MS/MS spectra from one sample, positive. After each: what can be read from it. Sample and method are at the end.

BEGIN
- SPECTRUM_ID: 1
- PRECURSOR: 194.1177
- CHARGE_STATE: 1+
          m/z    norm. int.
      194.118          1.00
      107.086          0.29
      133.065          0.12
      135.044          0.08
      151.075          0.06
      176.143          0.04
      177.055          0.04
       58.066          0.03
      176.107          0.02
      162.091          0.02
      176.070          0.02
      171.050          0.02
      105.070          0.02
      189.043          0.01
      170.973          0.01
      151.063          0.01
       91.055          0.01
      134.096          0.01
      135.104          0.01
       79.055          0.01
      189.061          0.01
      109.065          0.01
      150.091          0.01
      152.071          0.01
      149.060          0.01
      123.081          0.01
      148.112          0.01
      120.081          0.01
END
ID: The ion is C11H16NO2+. Confidence 0.99. Elutes at 165 s.
Peak assignments: 58.066 C3H8N+; 105.070 C8H9+ loss of C3H7NO2; 107.086 C8H11+ loss of C3H5NO2; 133.065 C9H9O+ loss of C2H7NO; 135.044 C8H7O2+ loss of C3H9N; 151.075 C9H11O2+ loss of C2H5N; 162.091 C10H12NO+ loss of CH4O; 176.107 C11H14NO+ loss of H2O; 194.118 C11H16NO2+ precursor

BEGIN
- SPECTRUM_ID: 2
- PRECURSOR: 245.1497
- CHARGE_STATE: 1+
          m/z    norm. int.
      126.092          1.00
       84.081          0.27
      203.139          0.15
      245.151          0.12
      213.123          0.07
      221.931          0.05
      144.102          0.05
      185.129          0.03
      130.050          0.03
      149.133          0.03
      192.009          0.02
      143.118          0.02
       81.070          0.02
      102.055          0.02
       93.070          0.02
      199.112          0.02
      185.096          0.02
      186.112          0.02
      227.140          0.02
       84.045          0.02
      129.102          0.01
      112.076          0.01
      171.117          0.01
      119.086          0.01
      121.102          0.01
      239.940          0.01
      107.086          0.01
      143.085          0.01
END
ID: Likely formula C11H20N2O4 ([M+H]+, ion C11H21N2O4+). Class: Carboxylic acids and derivatives. Confidence 0.89. Elutes at 171 s.
Ranked candidates for C11H20N2O4 [M+H]+: methyl (2S)-2,6-diacetamidohexanoate, COC(=O)C(CCCCNC(C)=O)NC(C)=O (in silico) 0.15; none of these 0.85
Peak assignments: 84.081 C5H10N+; 126.092 C7H12NO+; 144.102 C7H14NO2+; 203.139 C9H19N2O3+ loss of C2H2O; 213.123 C10H17N2O3+ loss of CH4O; 245.151 C11H21N2O4+ precursor

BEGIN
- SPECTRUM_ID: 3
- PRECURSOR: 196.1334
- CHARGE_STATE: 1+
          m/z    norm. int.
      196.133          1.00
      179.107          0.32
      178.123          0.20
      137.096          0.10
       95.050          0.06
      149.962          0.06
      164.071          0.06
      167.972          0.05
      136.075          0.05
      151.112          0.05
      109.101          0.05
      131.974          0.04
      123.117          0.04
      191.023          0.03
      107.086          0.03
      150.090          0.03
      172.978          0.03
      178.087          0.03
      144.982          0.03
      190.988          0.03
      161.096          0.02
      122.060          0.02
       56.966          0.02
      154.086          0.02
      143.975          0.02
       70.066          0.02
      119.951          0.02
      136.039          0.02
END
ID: The ion is C11H18NO2+. Confidence 0.96. Elutes at 172 s.
Peak assignments: 70.066 C4H8N+; 95.050 C6H7O+; 107.086 C8H11+ loss of C3H7NO2; 109.101 C8H13+ loss of C3H5NO2; 122.060 C7H8NO+ loss of C4H10O; 123.117 C9H15+ loss of C2H3NO2; 136.075 C8H10NO+ loss of C3H8O; 137.096 C9H13O+ loss of C2H5NO; 151.112 C10H15O+ loss of CH3NO; 154.086 C8H12NO2+ loss of C3H6; 161.096 C11H13O+ loss of H2O + NH3; 178.123 C11H16NO+ loss of H2O; 179.107 C11H15O2+ loss of NH3; 196.133 C11H18NO2+ precursor

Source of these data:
Source given for the study: environmental samples
Study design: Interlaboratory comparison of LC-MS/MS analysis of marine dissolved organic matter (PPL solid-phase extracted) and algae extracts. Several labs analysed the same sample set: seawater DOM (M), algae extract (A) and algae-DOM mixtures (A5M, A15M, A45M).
Material: algae extract
Method: laboratory 7
Extract: PPL solid-phase extraction
Study: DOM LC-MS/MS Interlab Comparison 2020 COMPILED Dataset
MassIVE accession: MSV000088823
